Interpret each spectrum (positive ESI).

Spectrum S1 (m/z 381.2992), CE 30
mz[55.0542] = 23 C4H7+, mz[69.0699] = 34 C5H9+, mz[71.0491] = 100 C4H7O+, mz[81.0697] = 42 C6H9+, mz[83.0852] = 47 C6H11+, mz[92.0083] = 33, mz[95.0852] = 28 C7H11+, mz[97.1009] = 21 C7H13+, mz[105.1420] = 13, mz[121.1011] = 25 C9H13+, mz[135.1168] = 23 C10H15+, mz[149.1310] = 14, mz[237.2215] = 17 C16H29O+, mz[381.2988] = 42 C23H41O4+ precursor
-> The ion is C23H41O4+. May be an in-source fragment. Confidence 0.96. RT 21.6 min.

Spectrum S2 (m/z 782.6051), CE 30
mz[67.0543] = 44 C5H7+, mz[74.0963] = 21 C4H12N+, mz[81.0699] = 39 C6H9+, mz[83.0855] = 24 C6H11+, mz[92.0072] = 13, mz[93.0699] = 19 C7H9+, mz[95.0856] = 53 C7H11+, mz[109.1009] = 25 C8H13+, mz[121.1017] = 14 C9H13+, mz[135.1174] = 16 C10H15+, mz[294.3144] = 15 C20H40N+, mz[391.3185] = 100 C25H43O3+, mz[392.2925] = 29, mz[419.3511] = 34 C27H47O3+
-> The ion is C45H85NO7P+. Likely class: Glycerophospholipids. Confidence 0.99. RT 21.7 min.

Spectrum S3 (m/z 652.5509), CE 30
mz[57.0701] = 9 C4H9+, mz[71.0490] = 5 C4H7O+, mz[71.0854] = 5 C5H11+, mz[81.0698] = 11 C6H9+, mz[83.0852] = 11 C6H11+, mz[88.1119] = 100, mz[95.0853] = 15 C7H11+, mz[97.1010] = 6 C7H13+, mz[109.1009] = 9 C8H13+, mz[121.1012] = 6 C9H13+, mz[355.2834] = 11 C21H39O4+, mz[379.2833] = 8 C23H39O4+, mz[381.2986] = 13 C23H41O4+, mz[383.3147] = 12 C23H43O4+
-> The ion is C39H74NO6+. Confidence 0.96. RT 21.5 min.

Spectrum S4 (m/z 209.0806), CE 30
mz[149.0230] = 100 C8H5O3+ (loss of C3H8O)
-> C11H13O4+; most likely C11H12O4 as [M+H]+. No structure assigned. Likely class: Benzene and substituted derivatives. Confidence 1.00. RT 21.8 min.
Candidates for C11H12O4 [M+H]+, with the chance of each: 27% 2-propoxycarbonylbenzoic acid, CCCOC(=O)c1ccccc1C(=O)O | 73% something else

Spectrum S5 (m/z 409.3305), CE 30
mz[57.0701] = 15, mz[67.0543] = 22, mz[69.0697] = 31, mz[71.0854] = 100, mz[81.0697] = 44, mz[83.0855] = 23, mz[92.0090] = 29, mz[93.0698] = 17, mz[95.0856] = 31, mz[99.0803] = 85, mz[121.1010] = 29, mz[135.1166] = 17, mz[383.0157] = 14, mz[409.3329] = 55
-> No annotation. RT 21.8 min.

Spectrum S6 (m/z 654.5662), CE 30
mz[57.0701] = 27 C4H9+, mz[69.0698] = 20 C5H9+, mz[71.0854] = 67 C5H11+, mz[81.0696] = 34 C6H9+, mz[83.0854] = 23 C6H11+, mz[95.0852] = 38 C7H11+, mz[97.1010] = 23 C7H13+, mz[99.0800] = 63 C6H11O+, mz[109.1010] = 18 C8H13+, mz[135.1167] = 17 C10H15+, mz[237.2204] = 17 C16H29O+, mz[383.3137] = 100 C23H43O4+, mz[409.3317] = 100, mz[521.4557] = 72 C33H61O4+
-> Level 3: TG 36:1 | C39H72O6 | [M+NH4]+. RT 21.8 min.

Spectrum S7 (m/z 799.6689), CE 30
mz[86.0965] = 6 C5H12N+, mz[92.0078] = 5, mz[124.9997] = 4, mz[184.0731] = 100 C5H15NO4P+
-> Level 3: SM 41:2;O2 | C46H91N2O6P | [M+H]+. RT 21.5 min.

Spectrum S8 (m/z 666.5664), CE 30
mz[57.0699] = 20 C4H9+, mz[67.0542] = 6 C5H7+, mz[69.0698] = 9 C5H9+, mz[81.0698] = 13 C6H9+, mz[83.0852] = 9 C6H11+, mz[85.0646] = 19 C5H9O+, mz[95.0853] = 9 C7H11+, mz[97.1010] = 8 C7H13+, mz[102.1275] = 100, mz[121.1009] = 8 C9H13+, mz[135.1166] = 9 C10H15+, mz[237.2209] = 7 C16H29O+, mz[395.3150] = 62 C24H43O4+, mz[547.4695] = 18 C35H63O4+
-> The ion is C40H76NO6+. Likely class: Glycerolipids. Confidence 0.95. RT 21.5 min.

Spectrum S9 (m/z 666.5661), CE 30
mz[57.0335] = 33 C3H5O+, mz[67.0541] = 19 C5H7+, mz[69.0697] = 26 C5H9+, mz[81.0698] = 32 C6H9+, mz[83.0852] = 30 C6H11+, mz[95.0851] = 34 C7H11+, mz[97.1008] = 23 C7H13+, mz[109.1007] = 19 C8H13+, mz[121.1007] = 25 C9H13+, mz[135.1163] = 20 C10H15+, mz[265.2512] = 16 C18H33O+, mz[367.2838] = 88 C22H39O4+, mz[395.3151] = 100 C24H43O4+, mz[575.5023] = 40 C37H67O4+ (loss of C3H9NO2)
-> The ion is C40H76NO6+. Likely class: Glycerolipids. Confidence 0.98. RT 21.7 min.

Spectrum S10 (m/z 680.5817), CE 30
mz[57.0698] = 25 C4H9+, mz[69.0696] = 20 C5H9+, mz[81.0697] = 29 C6H9+, mz[83.0852] = 17 C6H11+, mz[95.0853] = 21 C7H11+, mz[99.0802] = 18 C6H11O+, mz[102.1274] = 100, mz[109.1009] = 19 C8H13+, mz[121.1009] = 22 C9H13+, mz[127.1114] = 19 C8H15O+, mz[409.3296] = 86 C25H45O4+, mz[437.3606] = 27 C27H49O4+, mz[519.4364] = 24, mz[547.4689] = 20 C35H63O4+
-> The ion is C41H78NO6+. Likely class: Glycerolipids. Confidence 1.00. RT 21.7 min.

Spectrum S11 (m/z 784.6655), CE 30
mz[57.0701] = 8 C4H9+, mz[71.0854] = 7 C5H11+, mz[85.1007] = 3, mz[92.0104] = 8, mz[236.2359] = 6 C16H30N+, mz[250.2513] = 3, mz[252.2679] = 8 C17H34N+, mz[264.2675] = 100 C18H34N+, mz[282.2776] = 10 C18H36NO+, mz[583.6608] = 3, mz[604.5997] = 4 C40H78NO2+, mz[643.5955] = 4
-> hexosylceramide; HexCer 18:1;O2/22:0; C46H89NO8; [M+H]+. Double-bond positions are not determined. RT 21.8 min.

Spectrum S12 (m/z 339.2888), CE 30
mz[55.0543] = 19 C4H7+, mz[57.0334] = 18 C3H5O+, mz[57.0699] = 23 C4H9+, mz[67.0542] = 22 C5H7+, mz[69.0698] = 53 C5H9+, mz[81.0697] = 33 C6H9+, mz[83.0852] = 48 C6H11+, mz[93.0697] = 13 C7H9+, mz[95.0850] = 33 C7H11+, mz[97.1009] = 30 C7H13+, mz[109.1010] = 23 C8H13+, mz[121.1007] = 25 C9H13+, mz[135.1163] = 21 C10H15+, mz[339.2877] = 100 C21H39O3+ precursor
-> The ion is C21H39O3+. Likely class: Glycerolipids. May be an in-source fragment. Confidence 1.00. RT 21.5 min.

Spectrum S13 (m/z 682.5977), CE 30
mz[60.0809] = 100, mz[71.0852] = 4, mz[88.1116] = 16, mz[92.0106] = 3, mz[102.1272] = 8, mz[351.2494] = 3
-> Level 4: C41H80NO6+. RT 21.6 min.

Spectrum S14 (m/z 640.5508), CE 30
mz[57.0700] = 28 C4H9+, mz[69.0697] = 22 C5H9+, mz[71.0490] = 64 C4H7O+, mz[71.0854] = 23 C5H11+, mz[81.0698] = 30 C6H9+, mz[83.0853] = 25 C6H11+, mz[85.1009] = 19 C6H13+, mz[95.0852] = 31 C7H11+, mz[97.1009] = 18 C7H13+, mz[109.1009] = 22 C8H13+, mz[121.1009] = 18 C9H13+, mz[369.2989] = 83 C22H41O4+, mz[381.2981] = 100 C23H41O4+, mz[535.4723] = 52 C34H63O4+
-> Best ion formula, uncertain: C38H74NO6+. RT 21.6 min.

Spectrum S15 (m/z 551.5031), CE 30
mz[57.0699] = 97 C4H9+, mz[67.0541] = 26 C5H7+, mz[69.0698] = 38 C5H9+, mz[71.0853] = 100 C5H11+, mz[81.0698] = 37 C6H9+, mz[83.0852] = 30 C6H11+, mz[85.1009] = 67 C6H13+, mz[92.0082] = 32, mz[95.0853] = 90 C7H11+, mz[97.1011] = 26 C7H13+, mz[109.1009] = 44 C8H13+, mz[123.1170] = 25 C9H15+, mz[239.2351] = 20, mz[551.4995] = 95 C35H67O4+ precursor
-> The ion is C35H67O4+. Likely class: Glycerolipids. Confidence 1.00. RT 21.6 min.

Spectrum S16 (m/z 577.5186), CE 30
mz[55.0543] = 25 C4H7+, mz[57.0700] = 78 C4H9+, mz[67.0543] = 58 C5H7+, mz[69.0697] = 55 C5H9+, mz[71.0855] = 59 C5H11+, mz[81.0695] = 69 C6H9+, mz[83.0850] = 59 C6H11+, mz[85.1010] = 49 C6H13+, mz[95.0852] = 92 C7H11+, mz[97.1009] = 50 C7H13+, mz[109.1008] = 55 C8H13+, mz[121.1010] = 35 C9H13+, mz[135.1172] = 36 C10H15+, mz[577.5143] = 100 C37H69O4+ precursor
-> The ion is C37H69O4+. Likely class: Glycerolipids. Confidence 1.00. RT 21.6 min.

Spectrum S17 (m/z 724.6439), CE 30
mz[60.0806] = 4, mz[74.0965] = 4, mz[85.1007] = 12 C6H13+, mz[88.1117] = 15, mz[92.0094] = 3, mz[102.1275] = 100, mz[371.4080] = 3, mz[662.3197] = 4
-> Level 4: C44H86NO6+. RT 21.7 min.

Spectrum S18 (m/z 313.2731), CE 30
mz[57.0336] = 25 C3H5O+, mz[57.0699] = 74 C4H9+, mz[67.0539] = 15 C5H7+, mz[69.0700] = 13 C5H9+, mz[71.0854] = 54 C5H11+, mz[81.0696] = 19 C6H9+, mz[83.0852] = 27 C6H11+, mz[85.1010] = 36 C6H13+, mz[92.0057] = 9, mz[92.0110] = 24, mz[95.0853] = 35 C7H11+, mz[97.1009] = 10 C7H13+, mz[109.1012] = 27 C8H13+, mz[313.2724] = 100 C19H37O3+ precursor
-> The ion is C19H37O3+. Likely class: Glycerolipids. May be an in-source fragment. Confidence 1.00. RT 21.7 min.

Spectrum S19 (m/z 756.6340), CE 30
mz[57.0701] = 28 C4H9+, mz[71.0855] = 20 C5H11+, mz[81.0699] = 18 C6H9+, mz[83.0857] = 19 C6H11+, mz[92.0090] = 13, mz[95.0856] = 19 C7H11+, mz[97.1011] = 34 C7H13+, mz[109.1014] = 18 C8H13+, mz[125.0956] = 33 C8H13O+, mz[189.1110] = 36 C9H17O4+, mz[227.1276] = 100 C12H19O4+, mz[239.2373] = 17 C16H31O+, mz[483.3674] = 83 C28H51O6+, mz[551.5012] = 30 C35H67O4+
-> C44H86NO8+; most likely C44H82O8 as [M+NH4]+. No structure assigned. Likely class: Glycerolipids. Confidence 0.98. RT 21.6 min.
Candidates for C44H82O8 [M+NH4]+, with the chance of each: 5% CCCCCCCCCCCCCCCC(=O)OCC(COC(=O)CCCCCCCCCCCCCCC)OC(=O)CC(C)CCC(C)C(=O)O | 95% something else

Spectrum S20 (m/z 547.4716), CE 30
mz[55.0543] = 26 C4H7+, mz[67.0541] = 27 C5H7+, mz[69.0697] = 78 C5H9+, mz[71.0853] = 29 C5H11+, mz[81.0696] = 100 C6H9+, mz[83.0852] = 55 C6H11+, mz[92.0073] = 60, mz[95.0856] = 77 C7H11+, mz[97.1010] = 46 C7H13+, mz[107.0854] = 25 C8H11+, mz[109.1014] = 32 C8H13+, mz[121.1009] = 48 C9H13+, mz[135.1161] = 53 C10H15+, mz[547.4679] = 55 C35H63O4+ precursor
-> The ion is C35H63O4+. Likely class: Glycerolipids. Confidence 0.99. RT 21.8 min.

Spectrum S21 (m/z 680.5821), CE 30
mz[57.0700] = 13 C4H9+, mz[69.0698] = 17 C5H9+, mz[71.0855] = 23 C5H11+, mz[81.0698] = 23 C6H9+, mz[83.0851] = 16 C6H11+, mz[95.0851] = 20 C7H11+, mz[97.1008] = 14 C7H13+, mz[99.0802] = 31 C6H11O+, mz[121.1009] = 20 C9H13+, mz[135.1165] = 17 C10H15+, mz[237.2216] = 13 C16H29O+, mz[395.3161] = 14, mz[409.3299] = 100 C25H45O4+, mz[547.4696] = 29 C35H63O4+
-> Lipid: TG 38:2 (C41H74O6, [M+NH4]+). RT 21.8 min.

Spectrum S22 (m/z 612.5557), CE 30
mz[57.0701] = 19 C4H9+, mz[67.0544] = 12 C5H7+, mz[69.0700] = 15 C5H9+, mz[71.0854] = 15 C5H11+, mz[81.0699] = 16 C6H9+, mz[83.0855] = 17 C6H11+, mz[85.1012] = 11 C6H13+, mz[95.0853] = 24 C7H11+, mz[97.1011] = 14 C7H13+, mz[109.1008] = 14 C8H13+, mz[265.2539] = 9, mz[313.2733] = 100 C19H37O3+, mz[339.2887] = 84 C21H39O3+, mz[577.5155] = 49 C37H69O4+ (loss of H2O + NH3)
-> [M+NH4]+ of DG 16:0_18:1, C37H70O5 (rule-based lipid annotation). RT 21.5 min.

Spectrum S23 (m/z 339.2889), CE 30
mz[55.0543] = 30 C4H7+, mz[57.0700] = 45 C4H9+, mz[69.0698] = 64 C5H9+, mz[81.0694] = 41 C6H9+, mz[83.0854] = 45 C6H11+, mz[95.0853] = 41 C7H11+, mz[97.1013] = 27 C7H13+, mz[109.1020] = 30, mz[121.1016] = 41 C9H13+, mz[132.9956] = 28, mz[149.0229] = 36, mz[234.1015] = 26, mz[283.1699] = 52, mz[339.2879] = 100 C21H39O3+ precursor
-> The ion is C21H39O3+. May be an in-source fragment. Confidence 1.00. RT 21.7 min.

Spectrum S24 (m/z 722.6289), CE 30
mz[57.0698] = 7 C4H9+, mz[60.0809] = 100 C3H10N+, mz[71.0857] = 6 C5H11+, mz[74.0961] = 39 C4H12N+, mz[88.1117] = 10 C5H14N+, mz[89.0595] = 10, mz[92.0073] = 17, mz[483.8129] = 7, mz[678.8882] = 7
-> Best ion formula, uncertain: C44H84NO6+. This ion alone may not settle the call. Confidence 0.58. RT 21.8 min.

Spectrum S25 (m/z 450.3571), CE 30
mz[60.0809] = 100 C3H10N+, mz[92.0087] = 4, mz[149.0229] = 8 C8H5O3+
-> The ion is C27H48NO4+. Confidence 0.97. RT 21.8 min.

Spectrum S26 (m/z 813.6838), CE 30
mz[86.0961] = 8 C5H12N+, mz[124.9993] = 3, mz[184.0729] = 100 C5H15NO4P+
-> Level 3: SM 42:2;O2 | C47H93N2O6P | [M+H]+. RT 21.8 min.

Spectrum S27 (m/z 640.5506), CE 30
mz[57.0337] = 11 C3H5O+, mz[57.0700] = 9 C4H9+, mz[71.0857] = 6 C5H11+, mz[81.0698] = 7 C6H9+, mz[83.0855] = 7 C6H11+, mz[95.0853] = 11 C7H11+, mz[97.1014] = 6 C7H13+, mz[109.1014] = 5 C8H13+, mz[121.1006] = 8 C9H13+, mz[135.1173] = 5 C10H15+, mz[311.2930] = 100 C20H39O2+, mz[367.2827] = 18 C22H39O4+, mz[369.3005] = 29, mz[549.4901] = 11 C38H63NO+•
-> The ion is C38H74NO6+. Likely class: Glycerolipids. Confidence 0.98. RT 21.8 min.

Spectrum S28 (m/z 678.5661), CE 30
mz[67.0541] = 33 C5H7+, mz[69.0699] = 39 C5H9+, mz[71.0490] = 52 C4H7O+, mz[81.0697] = 61 C6H9+, mz[83.0855] = 34 C6H11+, mz[88.1118] = 33, mz[89.0597] = 31, mz[92.0093] = 50, mz[95.0852] = 58 C7H11+, mz[109.1013] = 32 C8H13+, mz[121.1007] = 35 C9H13+, mz[381.2993] = 100 C23H41O4+, mz[407.3144] = 48 C25H43O4+, mz[409.3294] = 45 C25H45O4+
-> The ion is C41H76NO6+. Likely class: Glycerolipids. Confidence 0.94. RT 21.5 min.

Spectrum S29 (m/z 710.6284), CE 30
mz[71.0855] = 10 C5H11+, mz[74.0963] = 7, mz[88.1117] = 100, mz[92.0098] = 8
-> Level 4: C43H84NO6+. RT 21.7 min.

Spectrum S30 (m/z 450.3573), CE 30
mz[60.0809] = 100 C3H10N+, mz[149.0227] = 10 C8H5O3+
-> The ion is C27H48NO4+. Confidence 0.97. RT 21.7 min.

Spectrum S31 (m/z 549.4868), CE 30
mz[57.0700] = 36 C4H9+, mz[67.0545] = 32 C5H7+, mz[69.0698] = 40 C5H9+, mz[71.0854] = 58 C5H11+, mz[81.0697] = 58 C6H9+, mz[83.0853] = 58 C6H11+, mz[85.1010] = 28 C6H13+, mz[92.0090] = 30, mz[95.0852] = 53 C7H11+, mz[97.1010] = 30 C7H13+, mz[102.1275] = 42, mz[107.0492] = 25 C7H7O+, mz[123.1165] = 24 C9H15+, mz[549.4836] = 100 C35H65O4+ precursor
-> C35H65O4+; most likely C35H66O5 as [M+H-H2O]+. No structure assigned. Likely class: Glycerolipids. Confidence 0.92. RT 21.7 min.

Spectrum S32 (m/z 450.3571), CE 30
mz[60.0809] = 100 C3H10N+, mz[92.0094] = 4, mz[149.0230] = 9 C8H5O3+
-> The ion is C27H48NO4+. Confidence 0.97. RT 21.6 min.

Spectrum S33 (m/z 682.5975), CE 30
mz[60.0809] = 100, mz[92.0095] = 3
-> Unassigned. RT 21.7 min.

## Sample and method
Source: Mus musculus
Instrument: Thermo Q Exactive Orbitrap
This injection: dose: 100 uM; strain: 3T3-L1; material: differentiated adipocytes (cultured cells); treatment: even-chain fatty acid mix (FA 16:0, FA 16:1(9Z)); time: 96 h; genotype: wild type
Project: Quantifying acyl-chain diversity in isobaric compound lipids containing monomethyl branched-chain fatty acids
